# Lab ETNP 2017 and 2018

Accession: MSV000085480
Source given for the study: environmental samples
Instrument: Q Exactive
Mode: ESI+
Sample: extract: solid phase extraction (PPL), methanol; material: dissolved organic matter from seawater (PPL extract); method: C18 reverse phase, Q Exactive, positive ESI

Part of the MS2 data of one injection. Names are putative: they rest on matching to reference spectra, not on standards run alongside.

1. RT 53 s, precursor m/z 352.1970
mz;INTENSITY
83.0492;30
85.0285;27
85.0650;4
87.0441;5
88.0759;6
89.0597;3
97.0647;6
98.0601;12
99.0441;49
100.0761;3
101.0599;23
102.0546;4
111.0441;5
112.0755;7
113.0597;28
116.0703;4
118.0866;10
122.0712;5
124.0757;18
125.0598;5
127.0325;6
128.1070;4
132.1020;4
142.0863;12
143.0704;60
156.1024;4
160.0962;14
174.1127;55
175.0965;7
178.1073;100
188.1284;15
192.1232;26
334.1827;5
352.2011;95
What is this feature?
No confident match or formula.

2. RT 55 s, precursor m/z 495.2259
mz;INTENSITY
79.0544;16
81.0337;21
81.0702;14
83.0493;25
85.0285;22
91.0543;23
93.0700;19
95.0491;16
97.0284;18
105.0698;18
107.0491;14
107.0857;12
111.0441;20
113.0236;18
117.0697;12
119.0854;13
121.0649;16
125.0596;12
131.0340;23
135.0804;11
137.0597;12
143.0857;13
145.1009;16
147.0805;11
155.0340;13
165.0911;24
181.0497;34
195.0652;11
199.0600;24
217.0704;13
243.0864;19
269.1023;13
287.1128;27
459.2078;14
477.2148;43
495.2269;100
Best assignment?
Main product ions: 477.2148 C22H37O9S+, 287.1128 C13H19O7+, 199.0600 C9H11O5+, 181.0497 C9H9O4+, 165.0911 C10H13O2+, 83.0493 C5H7O+. Precursor ion composition C22H39O10S+; no structure assigned.

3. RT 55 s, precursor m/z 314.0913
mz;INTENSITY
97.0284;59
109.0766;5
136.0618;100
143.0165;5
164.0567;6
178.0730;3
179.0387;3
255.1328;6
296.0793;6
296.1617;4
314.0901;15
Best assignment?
Fragments: 136.0618 C5H6N5+, 97.0284 C5H5O2+. Level 3: C11H15N5O4S | [M+H]+ | 5'-Deoxy-5'-(methylsulfinyl)adenosine or isomer | CS(=O)CC1OC(n2cnc3c(N)ncnc32)C(O)C1O

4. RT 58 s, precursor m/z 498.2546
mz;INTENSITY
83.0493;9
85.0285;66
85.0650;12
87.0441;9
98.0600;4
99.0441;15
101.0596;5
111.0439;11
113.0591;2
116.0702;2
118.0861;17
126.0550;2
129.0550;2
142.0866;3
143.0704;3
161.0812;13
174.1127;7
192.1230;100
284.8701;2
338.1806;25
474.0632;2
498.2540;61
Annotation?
Assigned ions: 338.1806 C14H28NO8+, 192.1230 C8H18NO4+, 161.0812 C7H13O4+, 118.0861 C5H12NO2+, 99.0441 C5H7O2+, 85.0285 C4H5O2+. Ion C21H40NO12+, likely [M+H]+ of C21H39NO12; structure open. Class: Organooxygen compounds.

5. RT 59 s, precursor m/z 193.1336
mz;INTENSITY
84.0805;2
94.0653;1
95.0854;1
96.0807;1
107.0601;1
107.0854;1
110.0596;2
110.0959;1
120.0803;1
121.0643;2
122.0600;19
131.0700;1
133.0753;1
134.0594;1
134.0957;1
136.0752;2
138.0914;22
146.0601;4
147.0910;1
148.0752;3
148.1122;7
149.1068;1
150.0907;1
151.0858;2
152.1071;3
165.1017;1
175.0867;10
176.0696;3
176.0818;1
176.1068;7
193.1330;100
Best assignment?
Fragment formulas: 138.0914 C8H12NO+, 122.0600 C7H8NO+. Ion formula C11H17N2O+; adduct and structure open.

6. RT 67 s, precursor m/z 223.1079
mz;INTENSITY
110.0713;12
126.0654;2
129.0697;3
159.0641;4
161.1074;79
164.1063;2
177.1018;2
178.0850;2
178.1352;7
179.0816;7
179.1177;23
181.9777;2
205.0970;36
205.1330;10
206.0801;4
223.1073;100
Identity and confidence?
Assigned ions: 205.0970 C11H13N2O2+, 161.1074 C10H13N2+. Ion C11H15N2O3+, likely [M+H]+ of C11H14N2O3; structure open.

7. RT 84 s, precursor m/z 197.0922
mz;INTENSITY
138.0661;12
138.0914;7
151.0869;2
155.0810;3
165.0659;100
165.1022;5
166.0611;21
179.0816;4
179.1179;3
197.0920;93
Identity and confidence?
Main product ions: 179.0816 C9H11N2O2+, 165.0659 C8H9N2O2+, 138.0914 C8H12NO+. Ion formula C9H13N2O3+; adduct and structure open.

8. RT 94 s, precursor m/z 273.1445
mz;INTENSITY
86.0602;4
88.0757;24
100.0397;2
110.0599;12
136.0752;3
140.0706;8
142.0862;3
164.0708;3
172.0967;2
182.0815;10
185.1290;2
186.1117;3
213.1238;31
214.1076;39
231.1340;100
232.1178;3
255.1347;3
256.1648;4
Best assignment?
Fragments: 231.1340 C10H19N2O4+, 214.1076 C10H16NO4+, 213.1238 C10H17N2O3+. Ion formula C12H21N2O5+; adduct and structure open.

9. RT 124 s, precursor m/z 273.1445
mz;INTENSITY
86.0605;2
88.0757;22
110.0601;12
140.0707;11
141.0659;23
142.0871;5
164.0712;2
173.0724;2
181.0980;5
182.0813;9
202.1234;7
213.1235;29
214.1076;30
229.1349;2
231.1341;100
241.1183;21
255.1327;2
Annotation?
Fragment formulas: 231.1341 C10H19N2O4+, 214.1076 C10H16NO4+, 213.1235 C10H17N2O3+. Ion formula C12H21N2O5+; adduct and structure open.

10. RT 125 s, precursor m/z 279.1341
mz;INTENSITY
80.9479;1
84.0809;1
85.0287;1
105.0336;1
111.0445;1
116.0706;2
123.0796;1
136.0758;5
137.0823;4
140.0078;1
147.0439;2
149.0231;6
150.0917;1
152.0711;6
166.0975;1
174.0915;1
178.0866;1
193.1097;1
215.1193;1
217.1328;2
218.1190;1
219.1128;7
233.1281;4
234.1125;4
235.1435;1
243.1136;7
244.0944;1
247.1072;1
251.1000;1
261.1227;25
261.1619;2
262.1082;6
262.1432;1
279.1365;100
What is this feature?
Unknown.

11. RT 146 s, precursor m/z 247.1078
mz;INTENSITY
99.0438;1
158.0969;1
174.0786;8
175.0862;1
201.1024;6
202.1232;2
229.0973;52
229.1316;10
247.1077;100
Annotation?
Assigned ions: 229.0973 C13H13N2O2+, 201.1024 C12H13N2O+. Ion formula C13H15N2O3+; adduct and structure open.

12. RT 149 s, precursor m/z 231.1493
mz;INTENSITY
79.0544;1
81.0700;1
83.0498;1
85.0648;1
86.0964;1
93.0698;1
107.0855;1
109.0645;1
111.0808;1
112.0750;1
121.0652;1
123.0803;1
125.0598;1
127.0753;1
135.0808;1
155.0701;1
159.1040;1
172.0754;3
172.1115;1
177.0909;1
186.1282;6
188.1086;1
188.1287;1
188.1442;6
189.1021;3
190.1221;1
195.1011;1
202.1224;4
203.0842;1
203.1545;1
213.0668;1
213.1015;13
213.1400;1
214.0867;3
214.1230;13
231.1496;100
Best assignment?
Peaks explained: 214.1230 C14H16NO+, 202.1224 C13H16NO+, 189.1021 C11H13N2O+, 188.1442 C13H18N+, 186.1282 C13H16N+, 172.0754 C11H10NO+. Ion formula C14H19N2O+; adduct and structure open.

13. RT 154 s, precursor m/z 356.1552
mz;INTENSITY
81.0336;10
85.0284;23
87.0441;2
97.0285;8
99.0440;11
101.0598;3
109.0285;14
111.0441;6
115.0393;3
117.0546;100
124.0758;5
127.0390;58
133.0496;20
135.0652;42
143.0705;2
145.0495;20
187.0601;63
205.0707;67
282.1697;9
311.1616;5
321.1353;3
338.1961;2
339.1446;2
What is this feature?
Assigned ions: 205.0707 C8H13O6+, 187.0601 C8H11O5+, 127.0390 C6H7O3+, 117.0546 C5H9O3+. Ion C13H26NO10+, likely [M+NH4]+ of C13H22O10; structure open.

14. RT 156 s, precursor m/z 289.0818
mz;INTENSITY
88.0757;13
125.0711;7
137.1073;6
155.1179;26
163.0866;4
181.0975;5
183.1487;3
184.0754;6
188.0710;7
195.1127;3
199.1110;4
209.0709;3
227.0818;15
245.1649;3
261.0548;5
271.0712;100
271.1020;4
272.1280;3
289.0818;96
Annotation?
Main product ions: 271.0712 C14H11N2O4+, 227.0818 C13H11N2O2+, 188.0710 C11H10NO2+, 184.0754 C12H10NO+, 125.0711 C6H9N2O+. Formula only (level 4): C14H12N2O5, [M+H]+.

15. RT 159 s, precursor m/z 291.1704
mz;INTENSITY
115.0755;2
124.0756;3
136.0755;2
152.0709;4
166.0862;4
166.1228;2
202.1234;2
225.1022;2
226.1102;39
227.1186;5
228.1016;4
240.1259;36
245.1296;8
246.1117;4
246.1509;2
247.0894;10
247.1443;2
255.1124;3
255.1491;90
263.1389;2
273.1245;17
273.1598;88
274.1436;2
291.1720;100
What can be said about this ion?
Main product ions: 273.1598 C16H21N2O2+, 255.1491 C16H19N2O+. Ion formula C16H23N2O3+; adduct and structure open.

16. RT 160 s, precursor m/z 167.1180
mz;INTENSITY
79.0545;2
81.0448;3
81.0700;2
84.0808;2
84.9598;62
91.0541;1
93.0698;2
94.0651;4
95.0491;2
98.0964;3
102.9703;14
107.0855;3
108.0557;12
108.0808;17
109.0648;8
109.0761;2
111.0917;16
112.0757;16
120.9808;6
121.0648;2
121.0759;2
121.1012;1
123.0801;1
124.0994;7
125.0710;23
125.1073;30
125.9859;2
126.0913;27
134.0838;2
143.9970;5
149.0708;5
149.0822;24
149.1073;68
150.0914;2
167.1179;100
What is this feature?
Fragment formulas: 149.1073 C9H13N2+, 126.0913 C7H12NO+, 125.1073 C7H13N2+. Ion formula C9H15N2O+; adduct and structure open.

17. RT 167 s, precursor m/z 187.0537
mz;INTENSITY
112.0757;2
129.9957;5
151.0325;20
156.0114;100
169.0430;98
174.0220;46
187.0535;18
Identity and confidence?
Assigned ions: 169.0430 C7H9N2OS+, 156.0114 C6H6NO2S+, 151.0325 C7H7N2S+. Ion C7H11N2O2S+, likely [M+H]+ of C7H10N2O2S; structure open. Class: Azoles.
Candidates for C7H10N2O2S [M+H]+, with the chance of each: 2-(1-hydroxyethyl)-N-methyl-1,3-thiazole-4-carboxamide, CNC(=O)c1csc(C(C)O)n1 0.47; other 0.53

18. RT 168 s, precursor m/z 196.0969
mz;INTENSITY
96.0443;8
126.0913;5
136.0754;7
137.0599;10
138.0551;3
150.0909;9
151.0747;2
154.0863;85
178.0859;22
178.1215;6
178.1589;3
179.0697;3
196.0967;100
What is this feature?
Assigned ions: 178.0859 C10H12NO2+, 154.0863 C8H12NO2+, 137.0599 C8H9O2+. Ion formula C10H14NO3+; adduct and structure open.
